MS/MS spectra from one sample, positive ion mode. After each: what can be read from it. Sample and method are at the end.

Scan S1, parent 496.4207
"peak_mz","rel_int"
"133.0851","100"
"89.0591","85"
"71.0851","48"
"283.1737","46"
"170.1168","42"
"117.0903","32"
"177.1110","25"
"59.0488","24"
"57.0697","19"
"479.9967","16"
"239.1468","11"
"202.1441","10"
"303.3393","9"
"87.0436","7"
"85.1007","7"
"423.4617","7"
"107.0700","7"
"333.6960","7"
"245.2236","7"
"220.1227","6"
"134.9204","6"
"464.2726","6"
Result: Ion formula C26H58NO7+; adduct and structure open. Class: Organooxygen compounds. tR 10.6 min.
Peaks:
- 57.0697 = C4H9+
- 59.0488 = C3H7O+
- 71.0851 = C5H11+
- 85.1007 = C6H13+
- 87.0436 = C4H7O2+
- 107.0700 = C4H11O3+
- 117.0903 = C6H13O2+
- 170.1168 = C9H16NO2+
- 283.1737 = C12H27O7+

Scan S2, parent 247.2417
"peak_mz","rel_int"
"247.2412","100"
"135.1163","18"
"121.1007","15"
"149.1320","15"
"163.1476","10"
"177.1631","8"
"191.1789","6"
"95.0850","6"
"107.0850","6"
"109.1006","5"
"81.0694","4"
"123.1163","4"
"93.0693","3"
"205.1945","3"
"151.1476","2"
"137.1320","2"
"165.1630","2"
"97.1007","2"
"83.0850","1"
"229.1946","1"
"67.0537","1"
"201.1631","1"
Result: Ion formula C18H31+; adduct and structure open. tR 10.6 min.
Peaks:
- 67.0537 = C5H7+ (loss of C13H24)
- 81.0694 = C6H9+ (loss of C12H22)
- 83.0850 = C6H11+ (loss of C12H20)
- 93.0693 = C7H9+ (loss of C11H22)
- 95.0850 = C7H11+ (loss of C11H20)
- 97.1007 = C7H13+ (loss of C11H18)
- 107.0850 = C8H11+ (loss of C10H20)
- 109.1006 = C8H13+ (loss of C10H18)
- 121.1007 = C9H13+ (loss of C9H18)
- 123.1163 = C9H15+ (loss of C9H16)
- 135.1163 = C10H15+ (loss of C8H16)
- 137.1320 = C10H17+ (loss of C8H14)
- 149.1320 = C11H17+ (loss of C7H14)
- 151.1476 = C11H19+ (loss of C7H12)
- 163.1476 = C12H19+ (loss of C6H12)
- 165.1630 = C12H21+ (loss of C6H10)
- 177.1631 = C13H21+ (loss of C5H10)
- 191.1789 = C14H23+ (loss of C4H8)
- 205.1945 = C15H25+ (loss of C3H6)
- 247.2412 = C18H31+ (precursor)

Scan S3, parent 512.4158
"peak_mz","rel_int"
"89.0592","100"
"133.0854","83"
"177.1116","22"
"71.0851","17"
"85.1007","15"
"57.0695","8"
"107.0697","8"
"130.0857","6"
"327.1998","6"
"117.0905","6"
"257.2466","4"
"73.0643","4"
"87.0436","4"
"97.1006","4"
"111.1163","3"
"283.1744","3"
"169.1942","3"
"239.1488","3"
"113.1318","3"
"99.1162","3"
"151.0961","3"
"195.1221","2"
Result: Ion formula C26H58NO8+; adduct and structure open. Class: Organooxygen compounds. tR 10.7 min.
Peaks:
- 57.0695 = C4H9+
- 71.0851 = C5H11+
- 73.0643 = C4H9O+
- 85.1007 = C6H13+
- 89.0592 = C4H9O2+
- 107.0697 = C4H11O3+
- 117.0905 = C6H13O2+
- 133.0854 = C6H13O3+
- 177.1116 = C8H17O4+
- 257.2466 = C16H33O2+
- 327.1998 = C14H31O8+ (loss of C12H27N)

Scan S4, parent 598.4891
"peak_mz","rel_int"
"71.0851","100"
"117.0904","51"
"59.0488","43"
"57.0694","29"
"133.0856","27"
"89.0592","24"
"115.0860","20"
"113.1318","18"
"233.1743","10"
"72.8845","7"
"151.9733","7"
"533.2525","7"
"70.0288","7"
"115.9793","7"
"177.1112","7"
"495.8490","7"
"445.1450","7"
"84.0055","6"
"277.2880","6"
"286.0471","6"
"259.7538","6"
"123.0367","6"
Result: Ion C31H68NO9+, likely [M+NH4]+ of C31H64O9; structure open. tR 10.7 min.
Peaks:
- 57.0694 = C4H9+
- 59.0488 = C3H7O+
- 71.0851 = C5H11+
- 113.1318 = C8H17+
- 117.0904 = C6H13O2+
- 233.1743 = C12H25O4+
- 277.2880 = C20H37+
Chance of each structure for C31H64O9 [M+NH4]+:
- 6% CCCCCCCCCCCCOCC(C)OCC(C)OCC(C)OCCOCCOCCOCCOCCO
- 4% CCCCCCCCCCCOCC(C)OCC(C)OCC(C)OCC(C)OCCOCCOCCOCCO (in silico)
- 4% CCCCCCCCCCOCC(C)OCC(C)OCC(C)OCC(C)OCC(C)OCCOCCOCCO (in silico)
- 86% none of these

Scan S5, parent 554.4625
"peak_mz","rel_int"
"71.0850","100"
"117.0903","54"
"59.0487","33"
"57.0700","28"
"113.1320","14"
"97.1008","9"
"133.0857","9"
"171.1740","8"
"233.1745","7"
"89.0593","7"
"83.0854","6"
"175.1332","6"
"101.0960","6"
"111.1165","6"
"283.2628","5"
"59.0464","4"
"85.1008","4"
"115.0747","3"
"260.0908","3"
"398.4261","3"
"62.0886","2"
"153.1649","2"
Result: Ion C29H64NO8+, likely [M+NH4]+ of C29H60O8; structure open. tR 10.8 min.
Peaks:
- 57.0700 = C4H9+
- 59.0487 = C3H7O+
- 71.0850 = C5H11+
- 83.0854 = C6H11+
- 85.1008 = C6H13+
- 97.1008 = C7H13+
- 101.0960 = C6H13O+
- 111.1165 = C8H15+
- 113.1320 = C8H17+
- 117.0903 = C6H13O2+
- 171.1740 = C11H23O+
- 233.1745 = C12H25O4+
- 283.2628 = C18H35O2+
Chance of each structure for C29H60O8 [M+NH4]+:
- 14% CCCCCCCCOCC(C)OCC(C)OCC(C)OCC(C)OCC(C)OCC(C)OCC(C)O (in silico)
- 6% CCCCC(CC)COCC(C)OCC(C)OCC(C)OCC(C)OCC(C)OCC(C)OCC(C)O (in silico)
- 80% none of these

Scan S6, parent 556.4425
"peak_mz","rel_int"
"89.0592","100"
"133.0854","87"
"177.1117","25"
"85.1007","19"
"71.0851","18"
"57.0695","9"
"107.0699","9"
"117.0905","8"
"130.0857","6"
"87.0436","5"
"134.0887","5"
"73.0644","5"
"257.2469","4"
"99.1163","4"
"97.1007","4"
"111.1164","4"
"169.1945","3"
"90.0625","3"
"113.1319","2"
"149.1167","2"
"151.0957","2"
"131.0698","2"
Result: Ion formula C28H62NO9+; adduct and structure open. Class: Organooxygen compounds. tR 10.8 min.
Peaks:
- 57.0695 = C4H9+
- 71.0851 = C5H11+
- 73.0644 = C4H9O+
- 85.1007 = C6H13+
- 87.0436 = C4H7O2+
- 89.0592 = C4H9O2+
- 107.0699 = C4H11O3+
- 117.0905 = C6H13O2+
- 133.0854 = C6H13O3+
- 177.1117 = C8H17O4+

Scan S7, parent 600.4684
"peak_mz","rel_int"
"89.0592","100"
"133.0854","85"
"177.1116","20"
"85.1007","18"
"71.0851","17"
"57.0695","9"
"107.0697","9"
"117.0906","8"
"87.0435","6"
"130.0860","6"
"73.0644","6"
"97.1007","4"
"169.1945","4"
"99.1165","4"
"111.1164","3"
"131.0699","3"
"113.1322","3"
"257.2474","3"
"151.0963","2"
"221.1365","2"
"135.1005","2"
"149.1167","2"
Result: Ion formula C30H66NO10+; adduct and structure open. Class: Organooxygen compounds. tR 10.8 min.
Peaks:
- 57.0695 = C4H9+
- 71.0851 = C5H11+
- 73.0644 = C4H9O+
- 85.1007 = C6H13+
- 87.0435 = C4H7O2+
- 89.0592 = C4H9O2+
- 97.1007 = C7H13+
- 107.0697 = C4H11O3+
- 117.0906 = C6H13O2+
- 133.0854 = C6H13O3+
- 177.1116 = C8H17O4+

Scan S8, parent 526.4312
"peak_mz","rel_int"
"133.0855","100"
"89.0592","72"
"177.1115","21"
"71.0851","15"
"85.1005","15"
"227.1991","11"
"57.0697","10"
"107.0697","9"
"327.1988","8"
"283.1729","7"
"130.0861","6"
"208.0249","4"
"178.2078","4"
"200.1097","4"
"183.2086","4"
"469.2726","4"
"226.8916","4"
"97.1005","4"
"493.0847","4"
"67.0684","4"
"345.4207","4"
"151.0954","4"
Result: Ion C27H60NO8+, likely [M+NH4]+ of C27H56O8; structure open. Class: Organooxygen compounds. tR 11.0 min.
Peaks:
- 57.0697 = C4H9+
- 71.0851 = C5H11+
- 85.1005 = C6H13+
- 107.0697 = C4H11O3+
- 227.1991 = C14H27O2+
- 283.1729 = C12H27O7+
- 327.1988 = C14H31O8+ (loss of C13H29N)
Chance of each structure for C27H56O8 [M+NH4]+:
- 51% CCCCCCCCCCCCCOCCOCCOCCOCCOCCOCCOCCO
- 4% CC(C)CCCCCCCCCCOCCOCCOCCOCCOCCOCCOCCO
- 45% none of these

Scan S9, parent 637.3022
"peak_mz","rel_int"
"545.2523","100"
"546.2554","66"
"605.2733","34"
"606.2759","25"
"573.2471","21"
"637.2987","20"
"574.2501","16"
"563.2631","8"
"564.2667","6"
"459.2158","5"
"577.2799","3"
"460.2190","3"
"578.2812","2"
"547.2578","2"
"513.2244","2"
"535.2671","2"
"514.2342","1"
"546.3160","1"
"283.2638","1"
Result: Ion C37H41N4O6+, likely [M+H]+ of C37H40N4O6; structure open. Class: Tetrapyrroles and derivatives. tR 11.1 min.
Peaks:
- 545.2523 = C34H33N4O3+ (loss of C3H8O3)
- 546.2554 = C31H36N3O6+ (loss of C6H5N)
- 563.2631 = C34H35N4O4+ (loss of C3H6O2)
- 573.2471 = C35H33N4O4+ (loss of C2H8O2)
- 605.2733 = C36H37N4O5+ (loss of CH4O)
- 637.2987 = C37H41N4O6+ (precursor)
Chance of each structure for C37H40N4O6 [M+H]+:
- 33% C=Cc1c(C)c2cc3[nH]c(cc4nc(c(CC(=O)OC)c5nc(cc1[nH]2)C(C)=C5C(=O)OC)C(CCC(=O)OC)C4C)c(C)c3C=C
- 3% C=Cc1cc2cc3[nH]c(cc4nc(cc5nc(cc1[nH]2)C(C)=C5CCC(=O)OC)C(CCC(=O)OC)=C4C)c(C)c3CCC(=O)OC
- 64% none of these

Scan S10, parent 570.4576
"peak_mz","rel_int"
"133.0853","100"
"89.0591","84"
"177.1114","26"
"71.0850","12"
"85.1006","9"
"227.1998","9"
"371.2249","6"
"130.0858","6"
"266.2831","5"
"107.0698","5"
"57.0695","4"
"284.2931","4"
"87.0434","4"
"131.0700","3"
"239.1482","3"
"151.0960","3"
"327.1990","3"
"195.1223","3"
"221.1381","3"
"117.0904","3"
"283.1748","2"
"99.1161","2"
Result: Ion formula C29H64NO9+; adduct and structure open. Class: Organooxygen compounds. tR 11.4 min.
Peaks:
- 57.0695 = C4H9+
- 71.0850 = C5H11+
- 85.1006 = C6H13+
- 87.0434 = C4H7O2+
- 89.0591 = C4H9O2+
- 107.0698 = C4H11O3+
- 133.0853 = C6H13O3+
- 177.1114 = C8H17O4+
- 227.1998 = C14H27O2+
- 266.2831 = C18H36N+
- 284.2931 = C18H38NO+
- 371.2249 = C16H35O9+ (loss of C13H29N)

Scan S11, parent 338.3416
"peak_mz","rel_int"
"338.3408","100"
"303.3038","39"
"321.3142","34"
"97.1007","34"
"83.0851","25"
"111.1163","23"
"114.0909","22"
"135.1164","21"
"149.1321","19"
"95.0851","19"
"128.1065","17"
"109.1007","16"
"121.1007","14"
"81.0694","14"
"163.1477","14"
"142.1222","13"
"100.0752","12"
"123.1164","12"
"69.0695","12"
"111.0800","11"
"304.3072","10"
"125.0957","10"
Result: Lipid FA 22:1 amide (C22H43NO, [M+H]+), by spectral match. (fatty acid amide). tR 11.5 min.
Peaks:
- 81.0694 = C6H9+
- 83.0851 = C6H11+
- 95.0851 = C7H11+
- 97.1007 = C7H13+
- 100.0752 = C5H10NO+
- 109.1007 = C8H13+
- 111.0800 = C7H11O+
- 111.1163 = C8H15+
- 114.0909 = C6H12NO+
- 121.1007 = C9H13+
- 123.1164 = C9H15+
- 125.0957 = C8H13O+
- 128.1065 = C7H14NO+
- 135.1164 = C10H15+
- 142.1222 = C8H16NO+ (loss of C14H28)
- 149.1321 = C11H17+ (loss of C11H27NO)
- 163.1477 = C12H19+ (loss of C10H25NO)
- 303.3038 = C22H39+ (loss of H2O + NH3)
- 321.3142 = C22H41O+ (loss of NH3)
- 338.3408 = C22H44NO+ (precursor)

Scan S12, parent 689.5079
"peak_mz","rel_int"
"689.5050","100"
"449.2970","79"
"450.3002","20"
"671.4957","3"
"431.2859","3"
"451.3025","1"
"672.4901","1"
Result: Ion C38H70N2NaO7+, likely [M+Na]+ of C38H70N2O7; structure open. tR 12.6 min.
Peaks:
- 449.2970 = C23H42N2NaO5+
- 689.5050 = C38H70N2NaO7+ (precursor)
Chance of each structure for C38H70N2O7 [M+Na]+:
- 30% COC(=O)C(CO)NC(=O)CNC(=O)CC(CCCCCCCCCCCC(C)C)OC(=O)CCC=CCCCCCCCC(C)C
- 12% CCCCCC=CCCCCCCCC(=O)OC(CCCCCCCCC)CCCCCCCC(=O)NCC(=O)NC(CO)C(=O)O
- 4% CC(C)CCCCCCCC=CCCC(=O)OC(CCCCCCCCCCCC(C)C)CC(=O)NCCC(=O)NC(CO)C(=O)O (in silico)
- 54% none of these

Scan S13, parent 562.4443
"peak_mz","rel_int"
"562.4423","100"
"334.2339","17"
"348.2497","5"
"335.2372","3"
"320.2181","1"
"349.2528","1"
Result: Ion C32H61NNaO5+, likely [M+Na]+ of C32H61NO5; structure open. Class: Carboxylic acids and derivatives. tR 12.7 min.
Peaks:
- 320.2181 = C17H31NNaO3+
- 334.2339 = C18H33NNaO3+
- 348.2497 = C19H35NNaO3+
- 562.4423 = C32H61NNaO5+ (precursor)
Chance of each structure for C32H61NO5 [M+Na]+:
- 14% 2-(8-tetradecanoyloxyhexadecanoylamino)acetic acid, CCCCCCCCCCCCCC(=O)OC(CCCCCCCC)CCCCCCC(=O)NCC(=O)O
- 7% CC(C)CCCCCCCCCCC(=O)OC(CCCCCCCCCCC(C)C)CC(=O)NCC(=O)O
- 6% CCCCCCCCCCCCCC(=O)OC(CCCCCCCCCCCCC)CC(=O)NCC(=O)O (in silico)
- 73% none of these

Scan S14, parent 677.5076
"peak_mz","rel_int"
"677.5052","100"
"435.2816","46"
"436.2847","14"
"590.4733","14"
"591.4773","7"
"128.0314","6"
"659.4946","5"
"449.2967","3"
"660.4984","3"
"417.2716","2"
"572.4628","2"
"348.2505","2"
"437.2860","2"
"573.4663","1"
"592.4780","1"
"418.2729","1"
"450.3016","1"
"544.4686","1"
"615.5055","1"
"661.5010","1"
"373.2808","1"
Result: Ion C37H70N2NaO7+, likely [M+Na]+ of C37H70N2O7; structure open. Class: Carboxylic acids and derivatives. tR 12.7 min.
Peaks:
- 128.0314 = C3H7NNaO3+
- 417.2716 = C22H38N2NaO4+
- 435.2816 = C22H40N2NaO5+
- 449.2967 = C23H42N2NaO5+
- 659.4946 = C37H68N2NaO6+ (loss of H2O)
- 677.5052 = C37H70N2NaO7+ (precursor)
Chance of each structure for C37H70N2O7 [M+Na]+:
- 48% CC(C)CCCCCCCCCCCC(=O)OC(CCCCCCCCCCCC(C)C)CC(=O)NCC(=O)NC(CO)C(=O)O
- 7% NAGlySer 15:0/17:0, CCCCCCCCCCCCCCC(=O)OC(CCCCCCCC)CCCCCCCC(=O)NCC(=O)NC(CO)C(=O)O
- 5% CCCC(C)CCCCCCCCCC(CC(=O)NCC(=O)NC(CO)C(=O)O)OC(=O)CCCCCCCCCCCC(C)C
- 40% none of these

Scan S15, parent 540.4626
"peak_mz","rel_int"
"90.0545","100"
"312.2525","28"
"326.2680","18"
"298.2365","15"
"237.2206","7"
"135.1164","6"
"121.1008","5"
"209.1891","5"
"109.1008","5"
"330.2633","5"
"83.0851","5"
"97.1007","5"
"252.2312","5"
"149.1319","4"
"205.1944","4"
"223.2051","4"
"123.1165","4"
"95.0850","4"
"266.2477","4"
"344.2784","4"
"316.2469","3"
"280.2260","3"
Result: Ion formula C32H62NO5+; adduct and structure open. Class: Carboxylic acids and derivatives. tR 12.8 min.
Peaks:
- 83.0851 = C6H11+
- 90.0545 = C3H8NO2+
- 97.1007 = C7H13+
- 109.1008 = C8H13+
- 121.1008 = C9H13+
- 135.1164 = C10H15+
- 149.1319 = C11H17+
- 205.1944 = C15H25+
- 209.1891 = C14H25O+
- 237.2206 = C16H29O+
- 252.2312 = C16H30NO+
- 298.2365 = C17H32NO3+
- 312.2525 = C18H34NO3+
- 326.2680 = C19H36NO3+
- 330.2633 = C18H36NO4+

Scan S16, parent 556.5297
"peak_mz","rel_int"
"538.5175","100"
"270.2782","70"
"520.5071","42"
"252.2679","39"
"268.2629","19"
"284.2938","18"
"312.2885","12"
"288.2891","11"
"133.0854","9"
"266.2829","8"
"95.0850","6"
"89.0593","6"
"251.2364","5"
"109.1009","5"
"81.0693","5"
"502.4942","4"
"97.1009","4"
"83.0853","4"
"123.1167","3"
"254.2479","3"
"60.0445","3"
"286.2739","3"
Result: Ion C34H70NO4+, likely [M+H]+ of C34H69NO4; structure open. Class: Sphingolipids. tR 13.0 min.
Peaks:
- 81.0693 = C6H9+
- 95.0850 = C7H11+
- 109.1009 = C8H13+
- 251.2364 = C17H31O+
- 252.2679 = C17H34N+
- 266.2829 = C18H36N+
- 268.2629 = C17H34NO+
- 270.2782 = C17H36NO+
- 284.2938 = C18H38NO+
- 288.2891 = C17H38NO2+
- 312.2885 = C19H38NO2+
- 520.5071 = C34H66NO2+ (loss of 2 H2O)
- 538.5175 = C34H68NO3+ (loss of H2O)

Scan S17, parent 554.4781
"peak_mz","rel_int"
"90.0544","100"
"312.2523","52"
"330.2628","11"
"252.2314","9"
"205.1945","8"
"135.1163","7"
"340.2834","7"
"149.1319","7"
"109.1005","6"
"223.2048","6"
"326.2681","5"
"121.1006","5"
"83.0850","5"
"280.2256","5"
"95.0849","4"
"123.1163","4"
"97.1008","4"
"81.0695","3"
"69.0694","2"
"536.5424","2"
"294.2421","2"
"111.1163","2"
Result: Ion formula C33H64NO5+; adduct and structure open. tR 13.1 min.
Peaks:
- 83.0850 = C6H11+
- 90.0544 = C3H8NO2+
- 95.0849 = C7H11+
- 109.1005 = C8H13+
- 121.1006 = C9H13+
- 123.1163 = C9H15+
- 135.1163 = C10H15+
- 149.1319 = C11H17+
- 205.1945 = C15H25+
- 223.2048 = C15H27O+
- 252.2314 = C16H30NO+
- 280.2256 = C17H30NO2+
- 312.2523 = C18H34NO3+
- 326.2681 = C19H36NO3+
- 330.2628 = C18H36NO4+
- 340.2834 = C20H38NO3+

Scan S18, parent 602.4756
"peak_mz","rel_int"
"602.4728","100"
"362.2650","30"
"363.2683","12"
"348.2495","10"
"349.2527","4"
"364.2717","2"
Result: Ion C35H65NNaO5+, likely [M+Na]+ of C35H65NO5; structure open. Class: Carboxylic acids and derivatives. tR 13.5 min.
Peaks:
- 348.2495 = C19H35NNaO3+
- 362.2650 = C20H37NNaO3+
- 602.4728 = C35H65NNaO5+ (precursor)
Chance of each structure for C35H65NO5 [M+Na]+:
- 13% COC(=O)CNC(=O)CC(CCCCCCCCCCCC(C)C)OC(=O)CCC=CCCCCCCCC(C)C
- 12% 2-[9-[(Z)-pentadec-9-enoyl]oxyoctadecanoylamino]acetic acid, CCCCCC=CCCCCCCCC(=O)OC(CCCCCCCCC)CCCCCCCC(=O)NCC(=O)O
- 7% CC(C)CCCCCCCC=CCCC(=O)OC(CCCCCCCCCCCCC(C)C)CC(=O)NCC(=O)O (in silico)
- 68% none of these

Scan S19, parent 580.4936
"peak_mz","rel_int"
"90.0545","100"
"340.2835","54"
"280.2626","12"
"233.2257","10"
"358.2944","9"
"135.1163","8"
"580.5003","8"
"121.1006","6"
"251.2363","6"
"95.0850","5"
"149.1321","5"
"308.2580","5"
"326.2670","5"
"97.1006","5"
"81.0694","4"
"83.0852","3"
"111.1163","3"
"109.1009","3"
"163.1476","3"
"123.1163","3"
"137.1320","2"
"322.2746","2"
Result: Ion formula C35H66NO5+; adduct and structure open. Class: Carboxylic acids and derivatives. tR 13.5 min.
Peaks:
- 81.0694 = C6H9+
- 90.0545 = C3H8NO2+
- 95.0850 = C7H11+
- 97.1006 = C7H13+
- 121.1006 = C9H13+
- 135.1163 = C10H15+
- 149.1321 = C11H17+
- 233.2257 = C17H29+
- 251.2363 = C17H31O+
- 280.2626 = C18H34NO+
- 308.2580 = C19H34NO2+
- 326.2670 = C19H36NO3+
- 340.2835 = C20H38NO3+
- 358.2944 = C20H40NO4+

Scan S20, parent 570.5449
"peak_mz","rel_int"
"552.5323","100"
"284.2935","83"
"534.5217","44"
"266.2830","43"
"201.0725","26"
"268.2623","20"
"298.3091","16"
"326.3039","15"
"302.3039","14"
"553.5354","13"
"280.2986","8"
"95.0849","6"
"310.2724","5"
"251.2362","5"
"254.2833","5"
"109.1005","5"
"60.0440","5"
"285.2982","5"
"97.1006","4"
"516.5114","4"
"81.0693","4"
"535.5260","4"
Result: Ion C35H72NO4+, likely [M+H]+ of C35H71NO4; structure open. tR 13.8 min.
Peaks:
- 60.0440 = C2H6NO+
- 81.0693 = C6H9+
- 95.0849 = C7H11+
- 97.1006 = C7H13+
- 109.1005 = C8H13+
- 251.2362 = C17H31O+
- 254.2833 = C17H36N+
- 266.2830 = C18H36N+
- 268.2623 = C17H34NO+
- 280.2986 = C19H38N+
- 284.2935 = C18H38NO+
- 298.3091 = C19H40NO+
- 302.3039 = C18H40NO2+
- 310.2724 = C19H36NO2+
- 326.3039 = C20H40NO2+
- 516.5114 = C35H66NO+ (loss of 3 H2O)
- 534.5217 = C35H68NO2+ (loss of 2 H2O)
- 552.5323 = C35H70NO3+ (loss of H2O)

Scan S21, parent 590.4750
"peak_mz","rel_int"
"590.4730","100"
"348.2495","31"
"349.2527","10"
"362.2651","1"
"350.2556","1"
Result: Ion C34H65NNaO5+, likely [M+Na]+ of C34H65NO5; structure open. tR 13.9 min.
Peaks:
- 348.2495 = C19H35NNaO3+
- 362.2651 = C20H37NNaO3+
- 590.4730 = C34H65NNaO5+ (precursor)
Chance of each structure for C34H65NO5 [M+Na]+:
- 30% CC(C)CCCCCCCCCCCC(=O)OC(CCCCCCCCCCCC(C)C)CC(=O)NCC(=O)O
- 19% NAGly 15:0/17:0, CCCCCCCCCCCCCCC(=O)OC(CCCCCCCC)CCCCCCCC(=O)NCC(=O)O
- 6% CCCCCCCCCCCCCCC(CC(=O)NCC(=O)O)OC(=O)CCCCCCCCCCCC(C)C
- 45% none of these

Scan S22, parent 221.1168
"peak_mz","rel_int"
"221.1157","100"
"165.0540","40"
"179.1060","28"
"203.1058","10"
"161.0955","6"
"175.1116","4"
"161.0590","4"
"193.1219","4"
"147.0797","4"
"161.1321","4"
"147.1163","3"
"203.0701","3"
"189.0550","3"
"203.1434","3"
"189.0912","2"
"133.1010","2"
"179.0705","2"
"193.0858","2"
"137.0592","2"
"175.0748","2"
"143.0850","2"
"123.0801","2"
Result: Ion formula C13H17O3+; adduct and structure open. tR 14.3 min.
Peaks:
- 123.0801 = C8H11O+ (loss of C5H6O2)
- 133.1010 = C10H13+ (loss of C3H4O3)
- 137.0592 = C8H9O2+ (loss of C5H8O)
- 143.0850 = C11H11+ (loss of C2H6O3)
- 147.0797 = C10H11O+ (loss of C3H6O2)
- 147.1163 = C11H15+ (loss of C2H2O3)
- 161.0590 = C10H9O2+ (loss of C3H8O)
- 161.0955 = C11H13O+ (loss of C2H4O2)
- 165.0540 = C9H9O3+ (loss of C4H8)
- 175.0748 = C11H11O2+ (loss of C2H6O)
- 175.1116 = C12H15O+ (loss of CH2O2)
- 179.1060 = C11H15O2+ (loss of C2H2O)
- 193.0858 = C11H13O3+ (loss of C2H4)
- 193.1219 = C12H17O2+ (loss of CO)
- 203.1058 = C13H15O2+ (loss of H2O)
- 221.1157 = C13H17O3+ (precursor)

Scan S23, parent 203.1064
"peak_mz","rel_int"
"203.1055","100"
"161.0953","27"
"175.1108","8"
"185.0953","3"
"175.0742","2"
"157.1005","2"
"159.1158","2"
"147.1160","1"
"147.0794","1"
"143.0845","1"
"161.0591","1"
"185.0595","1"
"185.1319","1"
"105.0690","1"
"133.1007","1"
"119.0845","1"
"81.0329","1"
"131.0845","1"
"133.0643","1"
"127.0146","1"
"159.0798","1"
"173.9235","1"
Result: Ion formula C13H15O2+; adduct and structure open. tR 14.5 min.
Peaks:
- 143.0845 = C11H11+ (loss of C2H4O2)
- 147.0794 = C10H11O+ (loss of C3H4O)
- 147.1160 = C11H15+ (loss of C2O2)
- 157.1005 = C12H13+ (loss of CH2O2)
- 159.1158 = C12H15+ (loss of CO2)
- 161.0591 = C10H9O2+ (loss of C3H6)
- 161.0953 = C11H13O+ (loss of C2H2O)
- 175.0742 = C11H11O2+ (loss of C2H4)
- 175.1108 = C12H15O+ (loss of CO)
- 185.0953 = C13H13O+ (loss of H2O)
- 203.1055 = C13H15O2+ (precursor)

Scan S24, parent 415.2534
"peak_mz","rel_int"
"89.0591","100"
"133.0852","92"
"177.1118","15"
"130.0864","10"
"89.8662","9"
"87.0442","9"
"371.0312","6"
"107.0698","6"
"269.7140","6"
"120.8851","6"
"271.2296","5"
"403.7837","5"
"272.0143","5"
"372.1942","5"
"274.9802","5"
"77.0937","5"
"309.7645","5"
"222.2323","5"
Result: Nonaethylene glycol, OCCOCCOCCOCCOCCOCCOCCOCCOCCO or a close isomer (C18H38O10, [M+H]+). Class: Organooxygen compounds. tR 14.6 min.
Peaks:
- 87.0442 = C4H7O2+
- 89.0591 = C4H9O2+
- 107.0698 = C4H11O3+
- 133.0852 = C6H13O3+
- 177.1118 = C8H17O4+
Chance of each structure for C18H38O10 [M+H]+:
- 45% Nonaethylene glycol, OCCOCCOCCOCCOCCOCCOCCOCCOCCO
- 55% none of these

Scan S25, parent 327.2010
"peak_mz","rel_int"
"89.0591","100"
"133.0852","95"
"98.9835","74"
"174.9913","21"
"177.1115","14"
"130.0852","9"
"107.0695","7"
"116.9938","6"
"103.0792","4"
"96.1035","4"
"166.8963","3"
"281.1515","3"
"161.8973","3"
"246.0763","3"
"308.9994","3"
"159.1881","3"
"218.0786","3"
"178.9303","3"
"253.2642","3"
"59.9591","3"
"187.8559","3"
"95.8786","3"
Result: [M+H]+ of C14H30O8: heptaethylene glycol, OCCOCCOCCOCCOCCOCCOCCO. Class: Organooxygen compounds. tR 14.7 min.
Peaks:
- 89.0591 = C4H9O2+ from *CCOCCO
- 107.0695 = C4H11O3+ from *OCCOCCO
- 133.0852 = C6H13O3+ from *CCOCCOCCO
- 177.1115 = C8H17O4+ from *CCOCCOCCOCCO
Chance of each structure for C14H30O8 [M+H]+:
- 93% heptaethylene glycol, OCCOCCOCCOCCOCCOCCOCCO
- 7% none of these

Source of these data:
Source given for the study: environmental samples
Acquired on: LTQ Orbitrap Elite
Study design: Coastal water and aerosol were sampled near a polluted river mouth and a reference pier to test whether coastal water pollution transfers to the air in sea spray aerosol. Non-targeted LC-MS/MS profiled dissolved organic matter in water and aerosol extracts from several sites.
Sample metadata: method: LC-MS/MS positive mode, LTQ Orbitrap Elite; site: Border Field; material: seawater or river water; extract: PPL solid-phase extraction; latitude and longitude as deposited: 32.54 N, 117.13 W; setting: surf zone
Title: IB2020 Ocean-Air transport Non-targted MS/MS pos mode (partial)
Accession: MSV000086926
